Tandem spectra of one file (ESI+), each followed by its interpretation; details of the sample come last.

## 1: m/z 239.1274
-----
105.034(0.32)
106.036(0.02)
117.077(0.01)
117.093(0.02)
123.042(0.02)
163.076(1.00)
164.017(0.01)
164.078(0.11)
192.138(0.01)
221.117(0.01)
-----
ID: Ion C13H19O4+, likely [M+H]+ of C13H18O4; structure open. Class: Benzene and substituted derivatives. Confidence 1.00. Retention time: 4.0 min.
Fragment ions: 105.034: C7H5O+; 163.076: C10H11O2+
Candidates for C13H18O4 [M+H]+, with the chance of each: 1-(2-hydroxypropoxy)propan-2-yl benzoate, CC(O)COCC(C)OC(=O)c1ccccc1 30%; 3-(3-hydroxypropoxy)propyl benzoate, O=C(OCCCOCCCO)c1ccccc1 12%; 2-(2-hydroxypropoxy)propyl benzoate, CC(O)COC(C)COC(=O)c1ccccc1 6%; 1-(1-hydroxypropan-2-yloxy)propan-2-yl benzoate, CC(CO)OCC(C)OC(=O)c1ccccc1 6%; 2-(1-hydroxypropan-2-yloxy)propyl benzoate, CC(CO)OC(C)COC(=O)c1ccccc1 3%; something else 43%

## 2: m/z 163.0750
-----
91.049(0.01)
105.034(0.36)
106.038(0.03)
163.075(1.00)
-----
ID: Ion formula C10H11O2+; adduct and structure open. Possibly formed in the source. Confidence 0.91. Retention time: 4.0 min.
Fragment ions: 105.034: C7H5O+; 163.075: C10H11O2+ (precursor)

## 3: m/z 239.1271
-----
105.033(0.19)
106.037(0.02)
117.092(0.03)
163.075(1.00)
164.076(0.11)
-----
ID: Ion C13H19O4+, likely [M+H]+ of C13H18O4; structure open. Confidence 1.00. Retention time: 4.1 min.
Fragment ions: 105.033: C7H5O+; 163.075: C10H11O2+
Candidates for C13H18O4 [M+H]+, with the chance of each: 1-(2-hydroxypropoxy)propan-2-yl benzoate, CC(O)COCC(C)OC(=O)c1ccccc1 30%; 3-(3-hydroxypropoxy)propyl benzoate, O=C(OCCCOCCCO)c1ccccc1 12%; 2-(2-hydroxypropoxy)propyl benzoate, CC(O)COC(C)COC(=O)c1ccccc1 6%; 1-(1-hydroxypropan-2-yloxy)propan-2-yl benzoate, CC(CO)OCC(C)OC(=O)c1ccccc1 6%; 2-(1-hydroxypropan-2-yloxy)propyl benzoate, CC(CO)OC(C)COC(=O)c1ccccc1 3%; something else 43%

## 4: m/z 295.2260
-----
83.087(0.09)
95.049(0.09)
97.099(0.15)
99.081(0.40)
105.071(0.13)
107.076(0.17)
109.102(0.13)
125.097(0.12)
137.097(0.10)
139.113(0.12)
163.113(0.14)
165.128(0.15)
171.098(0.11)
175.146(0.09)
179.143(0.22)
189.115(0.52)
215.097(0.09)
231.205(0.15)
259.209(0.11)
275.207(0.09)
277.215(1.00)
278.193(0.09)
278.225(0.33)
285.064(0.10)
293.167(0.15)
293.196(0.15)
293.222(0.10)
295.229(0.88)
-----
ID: Ion formula C18H31O3+; adduct and structure open. Confidence 0.97. Retention time: 4.2 min.
Fragment ions: 83.087: C6H11+; 95.049: C6H7O+; 99.081: C6H11O+; 105.071: C8H9+; 109.102: C8H13+; 125.097: C8H13O+; 137.097: C9H13O+; 139.113: C9H15O+; 163.113: C11H15O+; 165.128: C11H17O+; 175.146: C13H19+; 179.143: C12H19O+; 277.215: C18H29O2+; 295.229: C18H31O3+ (precursor)

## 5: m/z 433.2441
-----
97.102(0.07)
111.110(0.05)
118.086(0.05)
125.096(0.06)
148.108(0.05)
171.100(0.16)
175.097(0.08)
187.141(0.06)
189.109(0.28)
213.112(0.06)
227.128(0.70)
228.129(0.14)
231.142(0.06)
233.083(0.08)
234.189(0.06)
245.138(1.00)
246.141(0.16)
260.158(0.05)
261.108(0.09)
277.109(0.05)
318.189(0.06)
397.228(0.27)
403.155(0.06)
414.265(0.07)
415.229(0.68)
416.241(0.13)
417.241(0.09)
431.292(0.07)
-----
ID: Tentative composition C21H37O9+. Retention time: 4.3 min.
Fragment ions: 97.102: C7H13+; 125.096: C8H13O+; 171.100: C9H15O3+; 175.097: C8H15O4+; 213.112: C11H17O4+; 227.128: C12H19O4+; 233.083: C13H13O4+; 245.138: C12H21O5+; 415.229: C21H35O8+

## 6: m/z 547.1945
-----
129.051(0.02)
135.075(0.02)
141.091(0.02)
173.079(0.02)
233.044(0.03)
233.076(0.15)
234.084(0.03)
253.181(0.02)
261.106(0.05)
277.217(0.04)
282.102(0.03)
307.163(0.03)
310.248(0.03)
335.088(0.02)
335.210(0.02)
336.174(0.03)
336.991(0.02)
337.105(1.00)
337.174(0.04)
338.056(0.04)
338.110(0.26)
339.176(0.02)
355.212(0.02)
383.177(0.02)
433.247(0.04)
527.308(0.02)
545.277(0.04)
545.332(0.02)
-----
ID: Unknown. Retention time: 4.4 min.

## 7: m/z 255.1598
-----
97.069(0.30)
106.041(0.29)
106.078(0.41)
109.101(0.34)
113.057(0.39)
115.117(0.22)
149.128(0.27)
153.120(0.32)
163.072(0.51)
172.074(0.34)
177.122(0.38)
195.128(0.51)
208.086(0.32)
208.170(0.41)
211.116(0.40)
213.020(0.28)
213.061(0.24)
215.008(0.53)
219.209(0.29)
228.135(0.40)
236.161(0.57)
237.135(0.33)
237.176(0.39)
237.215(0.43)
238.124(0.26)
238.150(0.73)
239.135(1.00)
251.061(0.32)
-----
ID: Unassigned. Retention time: 4.5 min.

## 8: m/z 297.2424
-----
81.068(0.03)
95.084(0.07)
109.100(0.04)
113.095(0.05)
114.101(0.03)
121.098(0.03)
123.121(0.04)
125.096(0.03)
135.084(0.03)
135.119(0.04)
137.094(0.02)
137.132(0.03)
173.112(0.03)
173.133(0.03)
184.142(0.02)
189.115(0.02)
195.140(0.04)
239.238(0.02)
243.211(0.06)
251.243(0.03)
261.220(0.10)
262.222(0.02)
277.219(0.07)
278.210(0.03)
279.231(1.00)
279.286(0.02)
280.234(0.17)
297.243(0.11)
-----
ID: Ion formula C18H33O3+; adduct and structure open. Confidence 1.00. Retention time: 4.8 min.
Fragment ions: 95.084: C7H11+; 113.095: C7H13O+; 195.140: C12H19O2+; 243.211: C18H27+; 261.220: C18H29O+; 279.231: C18H31O2+; 297.243: C18H33O3+ (precursor)

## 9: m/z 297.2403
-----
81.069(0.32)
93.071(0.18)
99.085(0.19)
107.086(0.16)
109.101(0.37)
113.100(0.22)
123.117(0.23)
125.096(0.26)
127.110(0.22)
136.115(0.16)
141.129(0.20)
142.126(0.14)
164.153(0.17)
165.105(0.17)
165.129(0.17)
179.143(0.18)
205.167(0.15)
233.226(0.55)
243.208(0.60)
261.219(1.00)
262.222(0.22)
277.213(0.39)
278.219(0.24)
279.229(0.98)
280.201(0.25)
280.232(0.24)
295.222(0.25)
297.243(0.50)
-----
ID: Ion formula C18H33O3+; adduct and structure open. Confidence 0.97. Retention time: 5.0 min.
Fragment ions: 81.069: C6H9+; 93.071: C7H9+; 107.086: C8H11+; 109.101: C8H13+; 123.117: C9H15+; 125.096: C8H13O+; 165.129: C11H17O+; 179.143: C12H19O+; 233.226: C17H29+; 243.208: C18H27+; 261.219: C18H29O+; 279.229: C18H31O2+; 297.243: C18H33O3+ (precursor)

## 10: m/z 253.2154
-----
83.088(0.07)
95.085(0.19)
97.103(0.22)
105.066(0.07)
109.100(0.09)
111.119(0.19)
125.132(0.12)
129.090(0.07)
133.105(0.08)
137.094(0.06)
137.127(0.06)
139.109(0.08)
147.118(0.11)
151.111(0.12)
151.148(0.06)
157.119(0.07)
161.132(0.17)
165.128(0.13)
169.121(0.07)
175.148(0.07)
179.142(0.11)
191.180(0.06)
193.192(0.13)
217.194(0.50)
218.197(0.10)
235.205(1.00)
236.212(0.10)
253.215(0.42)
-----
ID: Ion formula C16H29O2+; adduct and structure open. Confidence 0.99. Retention time: 5.5 min.
Fragment ions: 95.085: C7H11+; 97.103: C7H13+; 109.100: C8H13+; 125.132: C9H17+; 129.090: C7H13O2+; 151.111: C10H15O+; 151.148: C11H19+; 165.128: C11H17O+; 169.121: C10H17O2+; 175.148: C13H19+; 179.142: C12H19O+; 191.180: C14H23+; 217.194: C16H25+; 235.205: C16H27O+; 253.215: C16H29O2+ (precursor)

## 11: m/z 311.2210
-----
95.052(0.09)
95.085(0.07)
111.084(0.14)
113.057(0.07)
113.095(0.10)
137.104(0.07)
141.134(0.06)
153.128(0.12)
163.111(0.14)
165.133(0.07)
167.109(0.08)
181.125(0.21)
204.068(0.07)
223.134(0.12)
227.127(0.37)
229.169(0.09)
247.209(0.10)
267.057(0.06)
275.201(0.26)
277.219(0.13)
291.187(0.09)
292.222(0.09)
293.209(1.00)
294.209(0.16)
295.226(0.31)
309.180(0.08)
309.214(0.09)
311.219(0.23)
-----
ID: Ion formula C18H31O4+; adduct and structure open. Confidence 0.91. Retention time: 5.5 min.
Fragment ions: 95.085: C7H11+; 113.095: C7H13O+; 153.128: C10H17O+; 163.111: C11H15O+; 223.134: C13H19O3+; 227.127: C12H19O4+; 247.209: C17H27O+; 275.201: C18H27O2+; 293.209: C18H29O3+

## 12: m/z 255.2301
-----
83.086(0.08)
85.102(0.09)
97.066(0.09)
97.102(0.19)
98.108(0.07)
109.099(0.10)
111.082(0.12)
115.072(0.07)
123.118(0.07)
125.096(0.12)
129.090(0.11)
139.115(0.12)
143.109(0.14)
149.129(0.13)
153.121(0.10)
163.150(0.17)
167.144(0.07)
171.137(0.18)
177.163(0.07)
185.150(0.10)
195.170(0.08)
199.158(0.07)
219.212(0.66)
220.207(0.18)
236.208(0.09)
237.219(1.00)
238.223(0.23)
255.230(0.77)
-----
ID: Ion formula C16H31O2+; adduct and structure open. Confidence 1.00. Retention time: 5.7 min.
Fragment ions: 83.086: C6H11+; 85.102: C6H13+; 97.066: C6H9O+; 97.102: C7H13+; 111.082: C7H11O+; 123.118: C9H15+; 125.096: C8H13O+; 129.090: C7H13O2+; 167.144: C11H19O+; 171.137: C10H19O2+; 177.163: C13H21+; 219.212: C16H27+; 237.219: C16H29O+; 255.230: C16H31O2+ (precursor)

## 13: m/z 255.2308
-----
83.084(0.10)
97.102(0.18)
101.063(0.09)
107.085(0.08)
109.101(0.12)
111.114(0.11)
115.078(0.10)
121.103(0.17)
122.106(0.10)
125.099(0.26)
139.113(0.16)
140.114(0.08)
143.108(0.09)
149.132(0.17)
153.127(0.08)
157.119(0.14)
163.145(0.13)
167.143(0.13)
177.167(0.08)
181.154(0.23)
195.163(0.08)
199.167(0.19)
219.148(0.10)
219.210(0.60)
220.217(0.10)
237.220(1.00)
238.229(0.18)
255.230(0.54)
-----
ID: Ion formula C16H31O2+; adduct and structure open. Confidence 1.00. Retention time: 5.8 min.
Fragment ions: 83.084: C6H11+; 97.102: C7H13+; 107.085: C8H11+; 109.101: C8H13+; 139.113: C9H15O+; 143.108: C8H15O2+; 153.127: C10H17O+; 167.143: C11H19O+; 219.210: C16H27+; 237.220: C16H29O+; 255.230: C16H31O2+ (precursor)

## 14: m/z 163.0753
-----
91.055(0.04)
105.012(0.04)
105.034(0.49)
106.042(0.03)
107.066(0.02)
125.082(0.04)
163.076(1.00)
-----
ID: Ion formula C10H11O2+; adduct and structure open. Possibly formed in the source. Confidence 1.00. Retention time: 5.8 min.
Fragment ions: 91.055: C7H7+; 105.034: C7H5O+; 163.076: C10H11O2+ (precursor)

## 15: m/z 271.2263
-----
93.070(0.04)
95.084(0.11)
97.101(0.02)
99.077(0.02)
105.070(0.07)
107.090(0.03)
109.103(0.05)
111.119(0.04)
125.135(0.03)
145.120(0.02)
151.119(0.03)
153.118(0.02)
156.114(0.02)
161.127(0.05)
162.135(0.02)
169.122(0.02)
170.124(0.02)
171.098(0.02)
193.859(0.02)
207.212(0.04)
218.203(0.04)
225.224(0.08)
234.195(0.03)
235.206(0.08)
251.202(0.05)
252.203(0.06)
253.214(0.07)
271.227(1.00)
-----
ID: Ion formula C16H31O3+; adduct and structure open. Confidence 0.90. Retention time: 5.9 min.
Fragment ions: 93.070: C7H9+; 95.084: C7H11+; 97.101: C7H13+; 105.070: C8H9+; 109.103: C8H13+; 169.122: C10H17O2+; 207.212: C15H27+; 225.224: C15H29O+; 235.206: C16H27O+; 253.214: C16H29O2+; 271.227: C16H31O3+ (precursor)

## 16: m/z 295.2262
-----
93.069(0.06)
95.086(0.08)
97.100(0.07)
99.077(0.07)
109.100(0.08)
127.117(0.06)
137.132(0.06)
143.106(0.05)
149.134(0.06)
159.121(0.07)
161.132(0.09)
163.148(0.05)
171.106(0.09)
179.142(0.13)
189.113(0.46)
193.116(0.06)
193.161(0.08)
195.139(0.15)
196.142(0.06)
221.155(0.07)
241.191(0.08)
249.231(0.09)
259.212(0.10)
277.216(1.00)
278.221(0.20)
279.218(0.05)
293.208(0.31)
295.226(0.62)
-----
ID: Ion formula C18H31O3+; adduct and structure open. Confidence 0.99. Retention time: 6.0 min.
Fragment ions: 93.069: C7H9+; 95.086: C7H11+; 97.100: C7H13+; 109.100: C8H13+; 137.132: C10H17+; 143.106: C8H15O2+; 149.134: C11H17+; 161.132: C12H17+; 163.148: C12H19+; 179.142: C12H19O+; 195.139: C12H19O2+; 221.155: C14H21O2+; 277.216: C18H29O2+; 295.226: C18H31O3+ (precursor)

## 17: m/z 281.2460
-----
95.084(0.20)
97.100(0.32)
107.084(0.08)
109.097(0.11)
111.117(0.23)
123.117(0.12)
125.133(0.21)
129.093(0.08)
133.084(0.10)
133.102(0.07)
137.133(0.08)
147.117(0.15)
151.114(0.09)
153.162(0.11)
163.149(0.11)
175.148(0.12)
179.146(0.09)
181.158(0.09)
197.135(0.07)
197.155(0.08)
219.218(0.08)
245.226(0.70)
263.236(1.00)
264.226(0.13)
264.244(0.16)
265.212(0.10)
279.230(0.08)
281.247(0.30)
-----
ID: Ion formula C18H33O2+; adduct and structure open. Class: Fatty Acyls. Confidence 1.00. Retention time: 6.1 min.
Fragment ions: 95.084: C7H11+; 97.100: C7H13+; 107.084: C8H11+; 111.117: C8H15+; 123.117: C9H15+; 125.133: C9H17+; 133.102: C10H13+; 137.133: C10H17+; 147.117: C11H15+; 151.114: C10H15O+; 153.162: C11H21+; 163.149: C12H19+; 181.158: C12H21O+; 197.155: C12H21O2+; 245.226: C18H29+; 263.236: C18H31O+; 281.247: C18H33O2+ (precursor)

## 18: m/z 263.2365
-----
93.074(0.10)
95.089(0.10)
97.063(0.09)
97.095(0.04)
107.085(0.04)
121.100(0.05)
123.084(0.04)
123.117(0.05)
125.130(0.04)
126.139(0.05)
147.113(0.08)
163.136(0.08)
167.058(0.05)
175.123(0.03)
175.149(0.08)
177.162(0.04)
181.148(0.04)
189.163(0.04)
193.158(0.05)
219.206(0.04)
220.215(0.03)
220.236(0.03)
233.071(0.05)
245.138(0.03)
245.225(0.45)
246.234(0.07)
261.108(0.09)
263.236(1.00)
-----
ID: Ion formula C18H31O+; adduct and structure open. Confidence 0.98. Retention time: 6.3 min.
Fragment ions: 107.085: C8H11+; 121.100: C9H13+; 123.117: C9H15+; 175.149: C13H19+; 177.162: C13H21+; 189.163: C14H21+; 193.158: C13H21O+; 245.225: C18H29+; 263.236: C18H31O+ (precursor)

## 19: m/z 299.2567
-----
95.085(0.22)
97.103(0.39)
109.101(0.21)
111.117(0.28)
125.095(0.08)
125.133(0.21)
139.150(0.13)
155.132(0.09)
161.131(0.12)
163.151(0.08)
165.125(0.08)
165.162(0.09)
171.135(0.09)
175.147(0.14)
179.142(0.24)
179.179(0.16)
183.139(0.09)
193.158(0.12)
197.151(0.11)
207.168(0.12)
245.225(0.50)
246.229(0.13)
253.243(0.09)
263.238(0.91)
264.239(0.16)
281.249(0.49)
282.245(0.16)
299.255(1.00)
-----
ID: Ion formula C18H35O3+; adduct and structure open. Confidence 1.00. Retention time: 6.7 min.
Fragment ions: 95.085: C7H11+; 97.103: C7H13+; 109.101: C8H13+; 111.117: C8H15+; 125.095: C8H13O+; 125.133: C9H17+; 139.150: C10H19+; 165.162: C12H21+; 179.179: C13H23+; 183.139: C11H19O2+; 245.225: C18H29+; 263.238: C18H31O+; 281.249: C18H33O2+; 299.255: C18H35O3+ (precursor)

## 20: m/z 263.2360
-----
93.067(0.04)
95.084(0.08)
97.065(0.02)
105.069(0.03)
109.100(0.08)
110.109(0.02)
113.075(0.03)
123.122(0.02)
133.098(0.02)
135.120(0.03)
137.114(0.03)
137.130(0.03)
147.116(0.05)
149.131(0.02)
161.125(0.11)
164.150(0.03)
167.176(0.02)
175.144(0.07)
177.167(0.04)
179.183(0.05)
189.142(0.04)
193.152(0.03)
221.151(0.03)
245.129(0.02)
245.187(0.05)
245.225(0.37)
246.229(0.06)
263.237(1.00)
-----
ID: Ion formula C18H31O+; adduct and structure open. Confidence 0.96. Retention time: 6.8 min.
Fragment ions: 95.084: C7H11+; 97.065: C6H9O+; 105.069: C8H9+; 109.100: C8H13+; 147.116: C11H15+; 149.131: C11H17+; 245.225: C18H29+; 263.237: C18H31O+ (precursor)

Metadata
Organism: Homo sapiens
MS platform: maXis
Preparation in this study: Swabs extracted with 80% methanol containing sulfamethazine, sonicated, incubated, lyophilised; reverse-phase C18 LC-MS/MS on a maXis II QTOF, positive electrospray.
Treatment: decomposition of donor body outdoors
Method: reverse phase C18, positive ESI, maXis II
Extract: 80% methanol
Clinical group: deceased
Material: skin swab
Title: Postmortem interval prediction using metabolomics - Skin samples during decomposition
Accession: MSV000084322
